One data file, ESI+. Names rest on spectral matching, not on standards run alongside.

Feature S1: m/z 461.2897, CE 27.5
67.0550 : 99 <C5H7+>
79.0549 : 86 <C6H7+>
81.0705 : 80 <C6H9+>
91.0548 : 100 <C7H7+>
93.0704 : 59 <C7H9+>
105.0702 : 81 <C8H9+>
117.0701 : 61 <C9H9+>
129.0700 : 76 <C10H9+>
131.0856 : 85 <C10H11+>
143.0854 : 59 <C11H11+>
351.2319 : 59 <C24H31O2+ (C3H10O4 lost)>
369.2415 : 52 <C24H33O3+ (C3H8O3 lost)>
443.2794 : 76 <C27H39O5+ (H2O lost)>
461.2887 : 59 <C27H41O6+ (precursor)>
Composition C27H41O6+; not identified further. (p = 0.99).

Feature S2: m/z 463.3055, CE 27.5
67.0551 : 83 <C5H7+>
79.0549 : 82 <C6H7+>
81.0705 : 97 <C6H9+>
91.0548 : 100 <C7H7+>
93.0704 : 78 <C7H9+>
95.0861 : 53 <C7H11+>
105.0703 : 88 <C8H9+>
119.0859 : 55 <C9H11+>
131.0857 : 67 <C10H11+>
353.2475 : 59 <C24H33O2+ (C3H10O4 lost)>
371.2580 : 70 <C24H35O3+ (C3H8O3 lost)>
389.2693 : 60 <C24H37O4+ (C3H6O2 lost)>
445.2950 : 98 <C27H41O5+ (H2O lost)>
463.3058 : 51 <C27H43O6+ (precursor)>
Composition C27H43O6+; not identified further. (p = 0.93).

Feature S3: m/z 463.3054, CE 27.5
67.0551 : 87 <C5H7+>
79.0549 : 69 <C6H7+>
81.0705 : 82 <C6H9+>
91.0548 : 100 <C7H7+>
93.0704 : 68 <C7H9+>
95.0860 : 51 <C7H11+>
105.0703 : 96 <C8H9+>
117.0701 : 46 <C9H9+>
119.0858 : 55 <C9H11+>
131.0857 : 71 <C10H11+>
353.2471 : 49 <C24H33O2+ (C3H10O4 lost)>
371.2579 : 58 <C24H35O3+ (C3H8O3 lost)>
389.2684 : 59 <C24H37O4+ (C3H6O2 lost)>
445.2950 : 75 <C27H41O5+ (H2O lost)>
Composition C27H43O6+; not identified further. (p = 0.93).

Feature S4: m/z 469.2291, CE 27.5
72.0815 : 10 <C4H10N+>
85.0292 : 5 <C4H5O2+>
97.0288 : 5 <C5H5O2+>
114.1029 : 18 <C5H12N3+>
117.0338 : 10 <C8H5O+>
144.0656 : 4 <C6H10NO3+>
145.0284 : 55 <C9H5O2+>
149.0594 : 4 <C9H9O2+>
177.0547 : 100 <C10H9O3+>
247.1445 : 4
265.1546 : 4 <C14H21N2O3+>
290.1496 : 9 <C15H20N3O3+ (C6H13NO5 lost)>
307.1762 : 18 <C15H23N4O3+ (C6H10O5 lost)>
469.2294 : 80 <C21H33N4O8+ (precursor)>
Likely formula C21H32N4O8 ([M+H]+, ion C21H33N4O8+). Class: Cinnamic acids and derivatives. (p = 0.97).
Chance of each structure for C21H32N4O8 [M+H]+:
  16% COc1cc(C=CC(=O)NCCCCN=C(N)N)ccc1OC1OC(CO)C(O)C(O)C1O (in silico)
  84% other

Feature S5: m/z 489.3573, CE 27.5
55.0551 : 26 <C4H7+>
67.0550 : 100 <C5H7+>
79.0549 : 41 <C6H7+>
81.0705 : 53 <C6H9+>
91.0547 : 36 <C7H7+>
93.0704 : 45 <C7H9+>
95.0861 : 33 <C7H11+>
105.0703 : 30 <C8H9+>
107.0859 : 26 <C8H11+>
109.1015 : 60 <C8H13+>
119.0857 : 36 <C9H11+>
133.1013 : 20 <C10H13+>
145.1012 : 20 <C11H13+>
489.3574 : 98 <C30H49O5+ (precursor)>
Composition C30H49O5+; not identified further. (p = 1.00).

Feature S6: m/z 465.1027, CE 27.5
61.0293 : 5 <C2H5O2+>
85.0290 : 7 <C4H5O2+>
91.0396 : 3 <C3H7O3+>
97.0288 : 3 <C5H5O2+>
137.0232 : 4 <C7H5O3+>
153.0183 : 5 <C7H5O4+>
201.0549 : 2 <C12H9O3+>
229.0495 : 5 <C13H9O4+>
257.0443 : 3 <C14H9O5+>
303.0498 : 100 <C15H11O7+ (C6H10O5 lost)>
304.0518 : 2
Neutral formula C21H20O12 ([M+H]+); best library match Hyperoside, SMILES O=c1c(OC2OC(CO)C(O)C(O)C2O)c(-c2ccc(O)c(O)c2)oc2cc(O)cc(O)c12. Ambiguous: Isoquercitroside (O=c1c(OC2OC(C(O)CO)C(O)C2O)c(-c2ccc(O)c(O)c2)oc2cc(O)cc(O)c12) fits too.

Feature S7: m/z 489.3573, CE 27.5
55.0551 : 23 <C4H7+>
67.0551 : 100 <C5H7+>
79.0549 : 40 <C6H7+>
81.0705 : 49 <C6H9+>
91.0548 : 28 <C7H7+>
93.0705 : 44 <C7H9+>
95.0861 : 35 <C7H11+>
105.0702 : 32 <C8H9+>
107.0858 : 22 <C8H11+>
109.1015 : 55 <C8H13+>
119.0858 : 30 <C9H11+>
131.0858 : 19 <C10H11+>
133.1014 : 21 <C10H13+>
489.3580 : 85 <C30H49O5+ (precursor)>
Composition C30H49O5+; not identified further. (p = 1.00).

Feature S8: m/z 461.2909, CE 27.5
55.0551 : 43 <C4H7+>
67.0551 : 78 <C5H7+>
79.0549 : 73 <C6H7+>
81.0705 : 79 <C6H9+>
91.0548 : 100 <C7H7+>
93.0704 : 96 <C7H9+>
95.0860 : 43 <C7H11+>
105.0703 : 77 <C8H9+>
117.0702 : 49 <C9H9+>
129.0700 : 47 <C10H9+>
131.0856 : 67 <C10H11+>
369.2422 : 64 <C24H33O3+ (C3H8O3 lost)>
443.2796 : 57 <C27H39O5+ (H2O lost)>
461.2905 : 60 <C27H41O6+ (precursor)>
Composition C27H41O6+; not identified further. (p = 0.97).

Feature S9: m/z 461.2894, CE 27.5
67.0550 : 88 <C5H7+>
79.0549 : 72 <C6H7+>
81.0705 : 74 <C6H9+>
91.0548 : 100 <C7H7+>
93.0704 : 86 <C7H9+>
95.0860 : 49 <C7H11+>
105.0702 : 69 <C8H9+>
117.0702 : 49 <C9H9+>
129.0701 : 57 <C10H9+>
131.0856 : 73 <C10H11+>
351.2318 : 48 <C24H31O2+ (C3H10O4 lost)>
369.2420 : 69 <C24H33O3+ (C3H8O3 lost)>
443.2790 : 55 <C27H39O5+ (H2O lost)>
461.2902 : 48 <C27H41O6+ (precursor)>
Composition C27H41O6+; not identified further. (p = 0.97).

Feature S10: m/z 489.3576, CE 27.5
55.0551 : 21 <C4H7+>
67.0551 : 86 <C5H7+>
79.0549 : 37 <C6H7+>
81.0706 : 52 <C6H9+>
91.0548 : 31 <C7H7+>
93.0705 : 42 <C7H9+>
95.0861 : 32 <C7H11+>
105.0702 : 25 <C8H9+>
109.1015 : 48 <C8H13+>
119.0858 : 34 <C9H11+>
121.1014 : 20 <C9H13+>
133.1013 : 21 <C10H13+>
145.1013 : 21 <C11H13+>
489.3583 : 100 <C30H49O5+ (precursor)>
Composition C30H49O5+; not identified further. (p = 1.00).

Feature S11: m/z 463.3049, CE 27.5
67.0550 : 83 <C5H7+>
79.0549 : 75 <C6H7+>
81.0705 : 86 <C6H9+>
91.0548 : 100 <C7H7+>
93.0704 : 76 <C7H9+>
95.0860 : 54 <C7H11+>
105.0703 : 91 <C8H9+>
119.0857 : 57 <C9H11+>
131.0856 : 81 <C10H11+>
353.2474 : 57 <C24H33O2+ (C3H10O4 lost)>
371.2577 : 67 <C24H35O3+ (C3H8O3 lost)>
389.2682 : 59 <C24H37O4+ (C3H6O2 lost)>
445.2946 : 80 <C27H41O5+ (H2O lost)>
463.3049 : 53 <C27H43O6+ (precursor)>
Composition C27H43O6+; not identified further. (p = 0.93).

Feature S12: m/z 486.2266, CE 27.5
67.0551 : 41 <C5H7+>
76.0223 : 71 <C2H6NS+>
81.0705 : 28 <C6H9+>
84.0450 : 29 <C4H6NO+>
95.0860 : 55 <C7H11+>
109.1015 : 37 <C8H13+>
116.0168 : 25 <C4H6NOS+>
151.1482 : 30 <C11H19+>
162.0220 : 48 <C5H8NO3S+>
179.0485 : 100
179.1431 : 52 <C12H19O+>
233.0592 : 22
339.1732 : 16 <C17H27N2O3S+ (C5H9NO4 lost)>
411.1945 : 21 <C20H31N2O5S+ (C2H5NO2 lost)>
Likely formula C22H35N3O7S ([M+H]+, ion C22H36N3O7S+). Class: Carboxylic acids and derivatives. (p = 0.90).
Chance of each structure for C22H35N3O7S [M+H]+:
  11% CCCCCCCC=CC=CC(=O)NC(CCC(=O)NC(CS)C(=O)NCC(=O)O)C(=O)O (in silico)
  3% CCCCCC=CC=CC(CC=O)SCC(NC(=O)CCC(N)C(=O)O)C(=O)NCC(=O)O (in silico)
  86% other

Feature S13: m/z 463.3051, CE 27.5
67.0551 : 92 <C5H7+>
79.0549 : 63 <C6H7+>
81.0706 : 100 <C6H9+>
91.0548 : 74 <C7H7+>
93.0704 : 73 <C7H9+>
95.0861 : 47 <C7H11+>
105.0702 : 60 <C8H9+>
107.0859 : 34 <C8H11+>
131.0856 : 57 <C10H11+>
353.2473 : 35 <C24H33O2+ (C3H10O4 lost)>
371.2578 : 44 <C24H35O3+ (C3H8O3 lost)>
389.2685 : 36 <C24H37O4+ (C3H6O2 lost)>
445.2948 : 60 <C27H41O5+ (H2O lost)>
463.3052 : 46 <C27H43O6+ (precursor)>
Composition C27H43O6+; not identified further. (p = 0.93).

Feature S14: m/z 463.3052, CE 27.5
55.0187 : 90 <C3H3O+>
55.0551 : 64 <C4H7+>
67.0550 : 100 <C5H7+>
69.0707 : 45 <C5H9+>
79.0550 : 74 <C6H7+>
81.0705 : 94 <C6H9+>
83.0861 : 71 <C6H11+>
91.0548 : 81 <C7H7+>
93.0705 : 74 <C7H9+>
95.0861 : 46 <C7H11+>
97.0653 : 85 <C6H9O+>
105.0704 : 52 <C8H9+>
163.1118 : 43 <C11H15O+>
275.2005 : 53 <C18H27O2+ (C9H16O4 lost)>
Composition C27H43O6+; not identified further. (p = 0.95).

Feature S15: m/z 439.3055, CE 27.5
55.0552 : 11 <C4H7+>
57.0708 : 12 <C4H9+>
67.0550 : 14 <C5H7+>
81.0705 : 21 <C6H9+>
93.0704 : 12 <C7H9+>
95.0861 : 12 <C7H11+>
107.0860 : 14 <C8H11+>
109.0652 : 12 <C7H9O+>
123.0805 : 11 <C8H11O+>
137.0598 : 18 <C8H9O2+>
347.2581 : 86 <C22H35O3+ (C3H8O3 lost)>
365.2687 : 17 <C22H37O4+ (C3H6O2 lost)>
421.2955 : 17 <C25H41O5+ (H2O lost)>
439.3060 : 100 <C25H43O6+ (precursor)>
Composition C25H43O6+; not identified further. (p = 0.99).

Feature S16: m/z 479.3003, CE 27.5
55.0550 : 53 <C4H7+>
67.0551 : 74 <C5H7+>
79.0549 : 86 <C6H7+>
81.0705 : 95 <C6H9+>
91.0548 : 100 <C7H7+>
93.0704 : 97 <C7H9+>
95.0860 : 52 <C7H11+>
105.0703 : 78 <C8H9+>
117.0700 : 53 <C9H9+>
119.0859 : 50 <C9H11+>
129.0701 : 74 <C10H9+>
131.0856 : 89 <C10H11+>
351.2322 : 62 <C24H31O2+ (C3H12O5 lost)>
369.2420 : 44 <C24H33O3+ (C3H10O4 lost)>
Composition C27H43O7+; not identified further. (p = 0.98).

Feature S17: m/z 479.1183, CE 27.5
228.0415 : 3
274.0470 : 5
301.0343 : 12 <C15H9O7+ (C7H14O5 lost)>
302.0421 : 52 <C15H10O7+•>
317.0656 : 100 <C16H13O7+ (C6H10O5 lost)>
318.0687 : 2
Composition C22H23O12+; not identified further. Class: Flavonoids. (p = 1.00).

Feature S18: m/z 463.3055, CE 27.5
55.0551 : 23 <C4H7+>
67.0550 : 82 <C5H7+>
69.0707 : 25 <C5H9+>
79.0549 : 57 <C6H7+>
81.0706 : 100 <C6H9+>
91.0548 : 47 <C7H7+>
93.0704 : 74 <C7H9+>
95.0861 : 32 <C7H11+>
105.0703 : 39 <C8H9+>
107.0859 : 42 <C8H11+>
131.0857 : 30 <C10H11+>
149.1327 : 26 <C11H17+>
445.2949 : 26 <C27H41O5+ (H2O lost)>
463.3053 : 51 <C27H43O6+ (precursor)>
Composition C27H43O6+; not identified further. (p = 0.95).

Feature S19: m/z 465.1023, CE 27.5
69.0343 : 4 <C4H5O+>
85.0291 : 10 <C4H5O2+>
97.0291 : 3 <C5H5O2+>
127.0392 : 2 <C6H7O3+>
137.0234 : 4 <C7H5O3+>
153.0182 : 4 <C7H5O4+>
165.0183 : 2 <C8H5O4+>
201.0546 : 2 <C12H9O3+>
229.0495 : 5 <C13H9O4+>
257.0439 : 2 <C14H9O5+>
303.0499 : 100 <C15H11O7+ (C6H10O5 lost)>
304.0522 : 2
[M+H]+, C21H20O12, O=c1c(OC2OC(CO)C(O)C(O)C2O)c(-c2ccc(O)c(O)c2)oc2cc(O)cc(O)c12, Hyperoside [level 2] Ambiguous: Isoquercitroside (O=c1c(OC2OC(C(O)CO)C(O)C2O)c(-c2ccc(O)c(O)c2)oc2cc(O)cc(O)c12) fits too.

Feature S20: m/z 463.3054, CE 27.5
67.0550 : 98 <C5H7+>
79.0549 : 76 <C6H7+>
81.0706 : 100 <C6H9+>
91.0548 : 80 <C7H7+>
93.0704 : 85 <C7H9+>
95.0861 : 47 <C7H11+>
105.0703 : 66 <C8H9+>
107.0860 : 42 <C8H11+>
117.0702 : 43 <C9H9+>
119.0858 : 42 <C9H11+>
131.0857 : 57 <C10H11+>
371.2575 : 52 <C24H35O3+ (C3H8O3 lost)>
445.2949 : 79 <C27H41O5+ (H2O lost)>
463.3046 : 50 <C27H43O6+ (precursor)>
Composition C27H43O6+; not identified further. (p = 0.93).

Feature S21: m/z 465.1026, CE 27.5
61.0293 : 5
70.0510 : 3
85.0291 : 5 <C4H5O2+>
91.0396 : 4 <C3H7O3+>
97.0288 : 2 <C5H5O2+>
137.0231 : 4 <C7H5O3+>
153.0184 : 5 <C7H5O4+>
165.0185 : 3 <C8H5O4+>
201.0550 : 2 <C12H9O3+>
229.0496 : 5 <C13H9O4+>
257.0450 : 3 <C14H9O5+>
303.0499 : 100 <C15H11O7+ (C6H10O5 lost)>
304.0530 : 2
Neutral formula C21H20O12 ([M+H]+); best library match Hyperoside, SMILES O=c1c(OC2OC(CO)C(O)C(O)C2O)c(-c2ccc(O)c(O)c2)oc2cc(O)cc(O)c12. Could also be Isoquercitroside (O=c1c(OC2OC(C(O)CO)C(O)C2O)c(-c2ccc(O)c(O)c2)oc2cc(O)cc(O)c12). Class: Phenylpropanoids and polyketides / Flavonoids. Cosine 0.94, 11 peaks.

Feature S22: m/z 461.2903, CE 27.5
67.0550 : 66 <C5H7+>
79.0549 : 59 <C6H7+>
81.0705 : 59 <C6H9+>
91.0547 : 86 <C7H7+>
93.0704 : 100 <C7H9+>
95.0860 : 39 <C7H11+>
105.0703 : 62 <C8H9+>
117.0701 : 43 <C9H9+>
119.0858 : 42 <C9H11+>
121.1013 : 44 <C9H13+>
131.0856 : 53 <C10H11+>
369.2423 : 61 <C24H33O3+ (C3H8O3 lost)>
443.2798 : 53 <C27H39O5+ (H2O lost)>
461.2914 : 43 <C27H41O6+ (precursor)>
Composition C27H41O6+; not identified further. (p = 0.99).

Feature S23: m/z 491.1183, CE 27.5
147.0441 : 5 <C9H7O2+>
175.0390 : 6 <C10H7O3+>
203.0338 : 38 <C11H7O4+>
227.0697 : 2
273.0756 : 3
301.0706 : 3
329.0653 : 100 <C17H13O7+ (C6H10O5 lost)>
330.0683 : 3
Composition C23H23O12+; not identified further. (p = 0.94).

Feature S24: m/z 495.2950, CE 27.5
67.0550 : 43 <C5H7+>
79.0548 : 29 <C6H7+>
81.0705 : 100 <C6H9+>
91.0547 : 31 <C7H7+>
93.0704 : 20 <C7H9+>
95.0860 : 21 <C7H11+>
105.0702 : 44 <C8H9+>
119.0857 : 34 <C9H11+>
121.1014 : 24 <C9H13+>
123.1170 : 33 <C9H15+>
147.1168 : 77 <C11H15+>
165.1274 : 38 <C11H17O+>
267.1590 : 36 <C15H23O4+>
495.2947 : 23 <C27H43O8+ (precursor)>
Composition C27H43O8+; not identified further. (p = 0.95).

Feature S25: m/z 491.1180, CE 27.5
147.0441 : 5 <C9H7O2+>
175.0389 : 7 <C10H7O3+>
203.0338 : 43 <C11H7O4+>
213.0551 : 2
227.0701 : 3
273.0755 : 4
301.0707 : 4
329.0653 : 100 <C17H13O7+ (C6H10O5 lost)>
330.0687 : 3
491.1181 : 21 <C23H23O12+ (precursor)>
Composition C23H23O12+; not identified further. (p = 0.94).

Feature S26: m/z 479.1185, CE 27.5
228.0415 : 3
274.0470 : 5
301.0341 : 12 <C15H9O7+ (C7H14O5 lost)>
302.0419 : 51 <C15H10O7+•>
317.0654 : 100 <C16H13O7+ (C6H10O5 lost)>
318.0688 : 2
479.1182 : 2 <C22H23O12+ (precursor)>
Composition C22H23O12+; not identified further. Class: Flavonoids. (p = 1.00).

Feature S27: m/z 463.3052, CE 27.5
67.0550 : 80 <C5H7+>
79.0549 : 57 <C6H7+>
81.0705 : 82 <C6H9+>
91.0547 : 100 <C7H7+>
93.0704 : 62 <C7H9+>
95.0861 : 50 <C7H11+>
105.0703 : 93 <C8H9+>
117.0700 : 47 <C9H9+>
119.0858 : 59 <C9H11+>
131.0856 : 75 <C10H11+>
353.2475 : 56 <C24H33O2+ (C3H10O4 lost)>
371.2579 : 64 <C24H35O3+ (C3H8O3 lost)>
389.2686 : 63 <C24H37O4+ (C3H6O2 lost)>
445.2946 : 81 <C27H41O5+ (H2O lost)>
Composition C27H43O6+; not identified further. (p = 0.93).

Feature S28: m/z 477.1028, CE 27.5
68.9979 : 3
111.0081 : 4
147.0441 : 5 <C9H7O2+>
175.0391 : 11 <C10H7O3+>
203.0339 : 39 <C11H7O4+>
259.0601 : 2
287.0550 : 2
315.0497 : 100 <C16H11O7+ (C6H10O5 lost)>
316.0526 : 3
Composition C22H21O12+; not identified further. (p = 0.99).

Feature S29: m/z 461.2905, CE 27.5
55.0551 : 43 <C4H7+>
67.0550 : 86 <C5H7+>
79.0549 : 80 <C6H7+>
81.0341 : 100 <C5H5O+>
81.0705 : 85 <C6H9+>
83.0862 : 34 <C6H11+>
91.0548 : 76 <C7H7+>
93.0704 : 89 <C7H9+>
95.0497 : 51 <C6H7O+>
105.0703 : 49 <C8H9+>
107.0859 : 40 <C8H11+>
121.1014 : 35 <C9H13+>
131.0856 : 39 <C10H11+>
461.2902 : 94 <C27H41O6+ (precursor)>
Composition C27H41O6+; not identified further. (p = 0.97).

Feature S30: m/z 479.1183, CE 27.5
85.0290 : 4 <C4H5O2+>
228.0415 : 3
229.0493 : 2
245.0443 : 2
274.0471 : 6
301.0341 : 14 <C15H9O7+ (C7H14O5 lost)>
302.0419 : 61 <C15H10O7+•>
317.0653 : 100 <C16H13O7+ (C6H10O5 lost)>
318.0686 : 2
479.1183 : 19 <C22H23O12+ (precursor)>
Composition C22H23O12+; not identified further. Class: Flavonoids. (p = 1.00).

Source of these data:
Study organism: Albizia julibrissin
MS platform: Q Exactive
Dataset: Reference metabolome of Albizia julibrissin, several tissues, redundant spectra removed
